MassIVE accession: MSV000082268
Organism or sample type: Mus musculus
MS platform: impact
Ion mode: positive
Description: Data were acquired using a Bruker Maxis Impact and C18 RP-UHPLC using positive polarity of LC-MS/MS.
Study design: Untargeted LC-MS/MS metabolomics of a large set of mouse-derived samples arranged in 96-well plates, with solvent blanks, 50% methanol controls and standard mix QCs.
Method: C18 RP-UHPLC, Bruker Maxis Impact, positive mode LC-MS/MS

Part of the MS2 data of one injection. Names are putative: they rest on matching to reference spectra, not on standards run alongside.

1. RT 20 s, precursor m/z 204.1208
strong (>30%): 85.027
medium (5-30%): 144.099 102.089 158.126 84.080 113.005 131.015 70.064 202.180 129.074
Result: Ion formula C9H18NO4+; adduct and structure open.
Peak assignments: 144.099 C7H14NO2+ loss of C2H4O2 | 102.089 C5H12NO+ | 85.027 C4H5O2+ | 84.080 C5H10N+ | 70.064 C4H8N+

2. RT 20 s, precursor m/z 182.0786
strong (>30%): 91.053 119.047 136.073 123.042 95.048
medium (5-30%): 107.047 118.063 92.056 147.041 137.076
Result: [M+H]+ of C9H11NO3: Tyrosine, NC(Cc1ccc(O)cc1)C(=O)O.
Candidates for C9H11NO3 [M+H]+, with the chance of each: Tyrosine, NC(Cc1ccc(O)cc1)C(=O)O, p=0.91 | none of these, p=0.09
Peak assignments: 147.041 C9H7O2+ loss of H2O + NH3 | 136.073 C8H10NO+ tyrosine immonium | 123.042 C7H7O2+ loss of C2H5NO | 119.047 C8H7O+ loss of CH5NO2 | 118.063 C8H8N+ loss of CH2O2 + H2O | 107.047 C7H7O+ hydroxybenzyl | 95.048 C6H7O+ from *c1ccc(O)cc1 | 91.053 C7H7+ benzyl/tropylium

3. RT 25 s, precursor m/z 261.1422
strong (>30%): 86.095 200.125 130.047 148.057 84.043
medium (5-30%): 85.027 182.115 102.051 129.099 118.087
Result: Likely formula C11H20N2O5 ([M+H]+, ion C11H21N2O5+).
Peak assignments: 200.125 C10H18NO3+ loss of CH3NO2 | 182.115 C10H16NO2+ loss of CH5NO3 | 130.047 C5H8NO3+ | 86.095 C5H12N+ | 85.027 C4H5O2+ | 84.043 C4H6NO+

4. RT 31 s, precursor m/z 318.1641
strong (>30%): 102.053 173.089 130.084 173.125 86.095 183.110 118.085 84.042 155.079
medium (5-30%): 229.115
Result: Likely formula C13H23N3O6 ([M+H]+, ion C13H24N3O6+).
Candidates for C13H23N3O6 [M+H]+, with the chance of each: Glu-Ala-Val, CC(NC(=O)C(N)CCC(=O)O)C(=O)NC(C(=O)O)C(C)C, p=0.12 | Ala-Glu-Val, CC(N)C(=O)NC(CCC(=O)O)C(=O)NC(C(=O)O)C(C)C, p=0.03 | none of these, p=0.85
Peak assignments: 229.115 C10H17N2O4+ loss of C3H7NO2 | 183.110 C9H15N2O2+ | 173.125 C8H17N2O2+ | 173.089 C7H13N2O3+ | 155.079 C7H11N2O2+ | 130.084 C6H12NO2+ | 118.085 C5H12NO2+ | 102.053 C4H8NO2+ | 86.095 C5H12N+ | 84.042 C4H6NO+

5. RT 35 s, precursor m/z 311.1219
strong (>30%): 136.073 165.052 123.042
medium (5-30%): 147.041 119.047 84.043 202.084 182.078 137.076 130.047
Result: C14H18N2O6, seen as [M+H]+. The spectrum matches Glutamyltyrosine, NC(CCC(=O)NC(Cc1ccc(O)cc1)C(=O)O)C(=O)O (MSI level 2).
Peak assignments: 202.084 C12H12NO2+ | 182.078 C9H12NO3+ from *NC(Cc1ccc(O)cc1)C(=O)O | 165.052 C9H9O3+ from *C(Cc1ccc(O)cc1)C(=O)O | 136.073 C8H10NO+ tyrosine immonium | 123.042 C7H7O2+ | 119.047 C8H7O+ | 84.043 C4H6NO+

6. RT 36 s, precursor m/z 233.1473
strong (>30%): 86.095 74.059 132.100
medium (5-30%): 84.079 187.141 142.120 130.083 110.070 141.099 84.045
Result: Likely formula C10H20N2O4 ([M+H]+, ion C10H21N2O4+).
Candidates for C10H20N2O4 [M+H]+, with the chance of each: Thr-Ile, CCC(C)C(NC(=O)C(N)C(C)O)C(=O)O, p=0.18 | Threonylleucine, CC(C)CC(NC(=O)C(N)C(C)O)C(=O)O, p=0.06 | none of these, p=0.76
Peak assignments: 187.141 C9H19N2O2+ loss of CH2O2 | 142.120 C8H16NO+ loss of C2H5NO3 | 141.099 C7H13N2O+ loss of C3H8O3 | 132.100 C6H14NO2+ | 86.095 C5H12N+ | 84.079 C5H10N+ | 74.059 C3H8NO+

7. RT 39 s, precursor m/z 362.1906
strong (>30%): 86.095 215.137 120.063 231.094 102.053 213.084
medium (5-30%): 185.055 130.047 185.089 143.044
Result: Likely formula C15H27N3O7 ([M+H]+, ion C15H28N3O7+).
Peak assignments: 231.094 C9H15N2O5+ | 215.137 C10H19N2O3+ | 213.084 C9H13N2O4+ | 185.089 C8H13N2O3+ | 185.055 C7H9N2O4+ | 143.044 C5H7N2O3+ | 120.063 C4H10NO3+ | 102.053 C4H8NO2+ | 86.095 C5H12N+

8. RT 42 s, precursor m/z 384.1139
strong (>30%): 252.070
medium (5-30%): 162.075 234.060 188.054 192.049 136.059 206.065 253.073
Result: [M+H]+, C14H17N5O8, O=C(O)CC(Nc1ncnc2c1ncn2C1OC(CO)C(O)C1O)C(=O)O, S-N6-succinyladenosine [level 2].
Peak assignments: 252.070 C9H10N5O4+ from *n1cnc2c(NC(CC(=O)O)C(=O)O)ncnc21

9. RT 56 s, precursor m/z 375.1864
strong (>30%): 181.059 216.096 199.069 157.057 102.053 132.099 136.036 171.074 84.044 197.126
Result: Likely formula C15H26N4O7 ([M+H]+, ion C15H27N4O7+).
Candidates for C15H26N4O7 [M+H]+, with the chance of each: Asn-Glu-Leu, CC(C)CC(NC(=O)C(CCC(=O)O)NC(=O)C(N)CC(N)=O)C(=O)O, p=0.13 | Asn-Glu-Ile, CCC(C)C(NC(=O)C(CCC(=O)O)NC(=O)C(N)CC(N)=O)C(=O)O, p=0.09 | none of these, p=0.78
Peak assignments: 216.096 C8H14N3O4+ | 199.069 C8H11N2O4+ | 197.126 C10H17N2O2+ | 181.059 C8H9N2O3+ | 171.074 C7H11N2O3+ | 132.099 C6H14NO2+ | 102.053 C4H8NO2+ | 84.044 C4H6NO+

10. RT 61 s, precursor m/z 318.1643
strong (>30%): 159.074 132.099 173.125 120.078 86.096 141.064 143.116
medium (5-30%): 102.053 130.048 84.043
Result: Likely formula C13H23N3O6 ([M+H]+, ion C13H24N3O6+).
Peak assignments: 173.125 C8H17N2O2+ | 159.074 C6H11N2O3+ | 143.116 C7H15N2O+ | 141.064 C6H9N2O2+ | 130.048 C5H8NO3+ | 120.078 C8H10N+ | 102.053 C4H8NO2+ | 86.096 C5H12N+ | 84.043 C4H6NO+

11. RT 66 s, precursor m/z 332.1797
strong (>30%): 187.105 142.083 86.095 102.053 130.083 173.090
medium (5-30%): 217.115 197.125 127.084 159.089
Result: Likely formula C14H25N3O6 ([M+H]+, ion C14H26N3O6+).
Candidates for C14H25N3O6 [M+H]+, with the chance of each: Glu-Ala-Ile, CCC(C)C(NC(=O)C(C)NC(=O)C(N)CCC(=O)O)C(=O)O, p=0.08 | Glu-Ala-Leu, CC(C)CC(NC(=O)C(C)NC(=O)C(N)CCC(=O)O)C(=O)O, p=0.03 | none of these, p=0.89
Peak assignments: 217.115 C9H17N2O4+ | 197.125 C10H17N2O2+ | 187.105 C8H15N2O3+ | 173.090 C7H13N2O3+ | 159.089 C10H11N2+ | 102.053 C4H8NO2+ | 86.095 C5H12N+

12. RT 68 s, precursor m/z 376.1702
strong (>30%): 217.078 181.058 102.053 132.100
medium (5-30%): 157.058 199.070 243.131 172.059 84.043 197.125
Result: Likely formula C15H25N3O8 ([M+H]+, ion C15H26N3O8+).
Candidates for C15H25N3O8 [M+H]+, with the chance of each: Asp-Glu-Leu, CC(C)CC(NC(=O)C(CCC(=O)O)NC(=O)C(N)CC(=O)O)C(=O)O, p=0.10 | Asp-Glu-Ile, CCC(C)C(NC(=O)C(CCC(=O)O)NC(=O)C(N)CC(=O)O)C(=O)O, p=0.07 | Glu-Asp-Ile, CCC(C)C(NC(=O)C(CC(=O)O)NC(=O)C(N)CCC(=O)O)C(=O)O, p=0.04 | none of these, p=0.79
Peak assignments: 243.131 C11H19N2O4+ | 217.078 C8H13N2O5+ | 199.070 C8H11N2O4+ | 197.125 C10H17N2O2+ | 181.058 C8H9N2O3+ | 172.059 C7H10NO4+ | 132.100 C6H14NO2+ | 102.053 C4H8NO2+ | 84.043 C4H6NO+

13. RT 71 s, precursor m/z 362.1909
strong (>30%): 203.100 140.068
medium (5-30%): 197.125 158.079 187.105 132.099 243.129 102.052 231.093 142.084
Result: Likely formula C15H27N3O7 ([M+H]+, ion C15H28N3O7+).
Candidates for C15H27N3O7 [M+H]+, with the chance of each: Thr-Glu-Leu, CC(C)CC(NC(=O)C(CCC(=O)O)NC(=O)C(N)C(C)O)C(=O)O, p=0.16 | Thr-Glu-Ile, CCC(C)C(NC(=O)C(CCC(=O)O)NC(=O)C(N)C(C)O)C(=O)O, p=0.14 | none of these, p=0.70
Peak assignments: 231.093 C9H15N2O5+ | 203.100 C8H15N2O4+ | 197.125 C10H17N2O2+ | 187.105 C8H15N2O3+ | 158.079 C7H12NO3+ | 142.084 C7H12NO2+ | 140.068 C7H10NO2+ | 102.052 C4H8NO2+

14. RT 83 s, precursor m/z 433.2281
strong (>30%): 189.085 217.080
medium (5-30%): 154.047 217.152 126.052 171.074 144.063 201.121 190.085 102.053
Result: Likely formula C18H32N4O8 ([M+H]+, ion C18H33N4O8+).
Candidates for C18H32N4O8 [M+H]+, with the chance of each: CC(C)C(NC(=O)C(NC(=O)C(CCC(=O)O)NC(=O)C(N)CO)C(C)C)C(=O)O (in silico), p=0.18 | none of these, p=0.82
Peak assignments: 217.152 C10H21N2O3+ | 217.080 C8H13N2O5+ | 201.121 C9H17N2O3+ | 189.085 C7H13N2O4+ | 171.074 C7H11N2O3+ | 154.047 C7H8NO3+ | 144.063 C6H10NO3+ | 102.053 C4H8NO2+

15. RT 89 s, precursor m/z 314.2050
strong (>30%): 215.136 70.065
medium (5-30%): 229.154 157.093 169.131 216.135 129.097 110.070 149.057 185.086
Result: Likely formula C15H27N3O4 ([M+H]+, ion C15H28N3O4+).
Candidates for C15H27N3O4 [M+H]+, with the chance of each: Val-Pro-Val, CC(C)C(N)C(=O)N1CCCC1C(=O)NC(C(=O)O)C(C)C, p=0.22 | Pro-Val-Val, CC(C)C(NC(=O)C(NC(=O)C1CCCN1)C(C)C)C(=O)O, p=0.06 | none of these, p=0.72
Peak assignments: 229.154 C11H21N2O3+ loss of C4H7NO | 216.135 C14H18NO+ loss of CH10N2O3 | 215.136 C10H19N2O3+ loss of C5H9NO | 169.131 C9H17N2O+ | 149.057 C9H9O2+ | 110.070 C5H8N3+ | 70.065 C4H8N+

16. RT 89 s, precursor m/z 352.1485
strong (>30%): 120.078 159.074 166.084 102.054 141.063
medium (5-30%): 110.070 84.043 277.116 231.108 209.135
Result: Likely formula C16H21N3O6 ([M+H]+, ion C16H22N3O6+).
Candidates for C16H21N3O6 [M+H]+, with the chance of each: Gly-Glu-Phe, NCC(=O)NC(CCC(=O)O)C(=O)NC(Cc1ccccc1)C(=O)O, p=0.10 | Glu-Gly-Phe, NC(CCC(=O)O)C(=O)NCC(=O)NC(Cc1ccccc1)C(=O)O, p=0.04 | none of these, p=0.86
Peak assignments: 277.116 C14H17N2O4+ loss of C2H5NO2 | 166.084 C9H12NO2+ | 159.074 C6H11N2O3+ | 141.063 C6H9N2O2+ | 120.078 C8H10N+ | 110.070 C5H8N3+ | 102.054 C4H8NO2+ | 84.043 C4H6NO+

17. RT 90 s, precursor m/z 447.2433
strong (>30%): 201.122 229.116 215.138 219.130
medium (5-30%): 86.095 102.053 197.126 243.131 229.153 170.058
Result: Likely formula C19H34N4O8 ([M+H]+, ion C19H35N4O8+). Likely class: Polypeptides.
Candidates for C19H34N4O8 [M+H]+, with the chance of each: CC(C)CC(NC(=O)C(CCC(=O)O)NC(=O)C(N)C(C)C)C(=O)NC(CO)C(=O)O (in silico), p=0.12 | CCC(C)C(NC(=O)C(CCC(=O)O)NC(=O)C(N)C(C)C)C(=O)NC(CO)C(=O)O (in silico), p=0.05 | none of these, p=0.83
Peak assignments: 243.131 C11H19N2O4+ | 229.153 C11H21N2O3+ | 229.116 C10H17N2O4+ | 219.130 C9H19N2O4+ | 215.138 C10H19N2O3+ | 201.122 C9H17N2O3+ | 197.126 C10H17N2O2+ | 170.058 C11H8NO+ | 102.053 C4H8NO2+ | 86.095 C5H12N+

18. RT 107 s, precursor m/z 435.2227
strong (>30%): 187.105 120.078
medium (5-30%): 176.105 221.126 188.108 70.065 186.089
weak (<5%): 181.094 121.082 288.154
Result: Likely formula C21H30N4O6 ([M+H]+, ion C21H31N4O6+). Likely class: Polypeptides.
Candidates for C21H30N4O6 [M+H]+, with the chance of each: CC(NC(=O)C1CCCN1C(=O)C(NC(=O)C(N)Cc1ccccc1)C(C)O)C(=O)O (in silico), p=0.21 | none of these, p=0.79
Peak assignments: 221.126 C12H17N2O2+ | 187.105 C8H15N2O3+ | 186.089 C12H12NO+ | 181.094 C9H13N2O2+ | 176.105 C11H14NO+ | 120.078 C8H10N+ | 70.065 C4H8N+

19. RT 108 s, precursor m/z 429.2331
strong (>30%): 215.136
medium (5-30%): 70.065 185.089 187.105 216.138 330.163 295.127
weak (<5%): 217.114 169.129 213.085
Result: Likely formula C19H32N4O7 ([M+H]+, ion C19H33N4O7+).
Candidates for C19H32N4O7 [M+H]+, with the chance of each: CC(C)C(N)C(=O)NC(CC(=O)O)C(=O)N1CCCC1C(=O)NC(C(=O)O)C(C)C (in silico), p=0.16 | none of these, p=0.84
Peak assignments: 330.163 C14H24N3O6+ loss of C5H9NO | 295.127 C14H19N2O5+ | 215.136 C10H19N2O3+ | 213.085 C9H13N2O4+ | 187.105 C8H15N2O3+ | 185.089 C8H13N2O3+ | 70.065 C4H8N+

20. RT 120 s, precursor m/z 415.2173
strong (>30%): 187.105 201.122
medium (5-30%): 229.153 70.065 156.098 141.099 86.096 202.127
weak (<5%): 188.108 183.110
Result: Likely formula C18H30N4O7 ([M+H]+, ion C18H31N4O7+).
Candidates for C18H30N4O7 [M+H]+, with the chance of each: CCC(C)C(NC(=O)C(N)CC(=O)O)C(=O)N1CCCC1C(=O)NC(C)C(=O)O (in silico), p=0.08 | CC(C)CC(NC(=O)C(N)CC(=O)O)C(=O)N1CCCC1C(=O)NC(C)C(=O)O (in silico), p=0.04 | none of these, p=0.88
Peak assignments: 229.153 C11H21N2O3+ | 201.122 C9H17N2O3+ | 187.105 C8H15N2O3+ | 183.110 C9H15N2O2+ | 86.096 C5H12N+ | 70.065 C4H8N+

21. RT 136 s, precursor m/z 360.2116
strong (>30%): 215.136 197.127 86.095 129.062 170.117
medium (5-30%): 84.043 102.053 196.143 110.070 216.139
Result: Likely formula C16H29N3O6 ([M+H]+, ion C16H30N3O6+).
Candidates for C16H29N3O6 [M+H]+, with the chance of each: Glu-Ile-Val, CCC(C)C(NC(=O)C(N)CCC(=O)O)C(=O)NC(C(=O)O)C(C)C, p=0.12 | Glu-Leu-Val, CC(C)CC(NC(=O)C(N)CCC(=O)O)C(=O)NC(C(=O)O)C(C)C, p=0.08 | none of these, p=0.80
Peak assignments: 215.136 C10H19N2O3+ | 197.127 C10H17N2O2+ | 196.143 C10H18N3O+ | 170.117 C9H16NO2+ | 110.070 C5H8N3+ | 102.053 C4H8NO2+ | 86.095 C5H12N+ | 84.043 C4H6NO+

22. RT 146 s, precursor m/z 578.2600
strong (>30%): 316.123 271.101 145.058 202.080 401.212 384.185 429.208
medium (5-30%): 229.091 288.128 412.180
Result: Likely formula C22H39N7O9S ([M+H]+, ion C22H40N7O9S+).
Peak assignments: 229.091 C8H13N4O4+

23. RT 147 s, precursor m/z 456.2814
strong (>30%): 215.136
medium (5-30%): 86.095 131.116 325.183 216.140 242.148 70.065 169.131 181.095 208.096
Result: Likely formula C21H37N5O6 ([M+H]+, ion C21H38N5O6+). Likely class: Polypeptides.
Candidates for C21H37N5O6 [M+H]+, with the chance of each: CC(C)CC(N)C(=O)NC(CCC(N)=O)C(=O)N1CCCC1C(=O)NC(C(=O)O)C(C)C (in silico), p=0.05 | CCC(C)C(N)C(=O)NC(CCC(N)=O)C(=O)N1CCCC1C(=O)NC(C(=O)O)C(C)C (in silico), p=0.05 | none of these, p=0.90
Peak assignments: 325.183 C15H25N4O4+ | 242.148 C11H20N3O3+ | 215.136 C10H19N2O3+ | 181.095 C9H13N2O2+ | 169.131 C9H17N2O+ | 131.116 C6H15N2O+ | 86.095 C5H12N+ | 70.065 C4H8N+

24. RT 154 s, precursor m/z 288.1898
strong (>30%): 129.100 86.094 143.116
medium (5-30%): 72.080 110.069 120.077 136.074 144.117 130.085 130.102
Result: Likely formula C13H25N3O4 ([M+H]+, ion C13H26N3O4+).
Candidates for C13H25N3O4 [M+H]+, with the chance of each: Gly-Ile-Val, CCC(C)C(NC(=O)CN)C(=O)NC(C(=O)O)C(C)C, p=0.07 | Gly-Val-Ile, CCC(C)C(NC(=O)C(NC(=O)CN)C(C)C)C(=O)O, p=0.06 | none of these, p=0.87
Peak assignments: 143.116 C7H15N2O+ | 136.074 C8H10NO+ | 130.085 C6H12NO2+ | 129.100 C6H13N2O+ | 110.069 C5H8N3+ | 86.094 C5H12N+ | 72.080 C4H10N+

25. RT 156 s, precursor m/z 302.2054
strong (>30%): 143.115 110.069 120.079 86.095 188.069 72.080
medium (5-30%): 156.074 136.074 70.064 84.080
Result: Likely formula C14H27N3O4 ([M+H]+, ion C14H28N3O4+).
Candidates for C14H27N3O4 [M+H]+, with the chance of each: Ala-Val-Leu, CC(C)CC(NC(=O)C(NC(=O)C(C)N)C(C)C)C(=O)O, p=0.18 | Ala-Val-Ile, CCC(C)C(NC(=O)C(NC(=O)C(C)N)C(C)C)C(=O)O, p=0.11 | none of these, p=0.71
Peak assignments: 156.074 C6H10N3O2+ | 143.115 C7H15N2O+ | 136.074 C8H10NO+ | 120.079 C8H10N+ | 110.069 C5H8N3+ | 86.095 C5H12N+ | 84.080 C5H10N+ | 72.080 C4H10N+ | 70.064 C4H8N+

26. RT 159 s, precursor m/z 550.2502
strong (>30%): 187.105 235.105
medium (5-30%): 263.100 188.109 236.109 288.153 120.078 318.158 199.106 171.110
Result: Likely formula C25H35N5O9 ([M+H]+, ion C25H36N5O9+). Likely class: Polypeptides.
Candidates for C25H35N5O9 [M+H]+, with the chance of each: CC(NC(=O)C1CCCN1C(=O)C(NC(=O)C(Cc1ccccc1)NC(=O)C(N)CC(=O)O)C(C)O)C(=O)O (in silico), p=0.21 | none of these, p=0.79
Peak assignments: 318.158 C8H24N5O8+ | 288.153 C12H22N3O5+ | 263.100 C13H15N2O4+ | 235.105 C12H15N2O3+ | 199.106 C9H15N2O3+ | 187.105 C8H15N2O3+ | 120.078 C8H10N+

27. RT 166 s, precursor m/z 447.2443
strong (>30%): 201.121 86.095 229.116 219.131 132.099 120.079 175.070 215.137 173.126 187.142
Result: Likely formula C19H34N4O8 ([M+H]+, ion C19H35N4O8+).
Peak assignments: 229.116 C10H17N2O4+ | 219.131 C9H19N2O4+ | 215.137 C10H19N2O3+ | 201.121 C9H17N2O3+ | 187.142 C9H19N2O2+ | 175.070 C6H11N2O4+ | 173.126 C8H17N2O2+ | 120.079 C8H10N+ | 86.095 C5H12N+

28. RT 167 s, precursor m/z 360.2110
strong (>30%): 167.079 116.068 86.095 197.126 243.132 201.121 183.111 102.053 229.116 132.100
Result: Likely formula C16H29N3O6 ([M+H]+, ion C16H30N3O6+).
Peak assignments: 243.132 C11H19N2O4+ | 229.116 C10H17N2O4+ | 201.121 C9H17N2O3+ | 197.126 C10H17N2O2+ | 183.111 C9H15N2O2+ | 167.079 C8H11N2O2+ | 132.100 C6H14NO2+ | 116.068 C5H10NO2+ | 102.053 C4H8NO2+ | 86.095 C5H12N+

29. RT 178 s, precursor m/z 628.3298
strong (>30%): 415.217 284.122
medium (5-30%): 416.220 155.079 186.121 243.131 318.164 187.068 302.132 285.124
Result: Likely formula C27H45N7O10 ([M+H]+, ion C27H46N7O10+).
Candidates for C27H45N7O10 [M+H]+, with the chance of each: CCC(C)C(NC(=O)C(CCC(=O)O)NC(=O)CNC(=O)C1CCCN1C(=O)C(NC(=O)C(N)CC(N)=O)C(C)C)C(=O)O (in silico), p=0.08 | CC(C)CC(NC(=O)C(CCC(=O)O)NC(=O)CNC(=O)C1CCCN1C(=O)C(NC(=O)C(N)CC(N)=O)C(C)C)C(=O)O (in silico), p=0.03 | none of these, p=0.89
Peak assignments: 415.217 C23H31N2O5+ | 186.121 C8H16N3O2+ | 155.079 C7H11N2O2+

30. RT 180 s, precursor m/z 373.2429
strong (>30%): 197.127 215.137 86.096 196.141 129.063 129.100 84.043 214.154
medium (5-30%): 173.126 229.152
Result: Likely formula C17H32N4O5 ([M+H]+, ion C17H33N4O5+).
Peak assignments: 229.152 C11H21N2O3+ | 215.137 C10H19N2O3+ | 197.127 C10H17N2O2+ | 196.141 C10H18N3O+ | 173.126 C8H17N2O2+ | 129.100 C6H13N2O+ | 86.096 C5H12N+ | 84.043 C4H6NO+
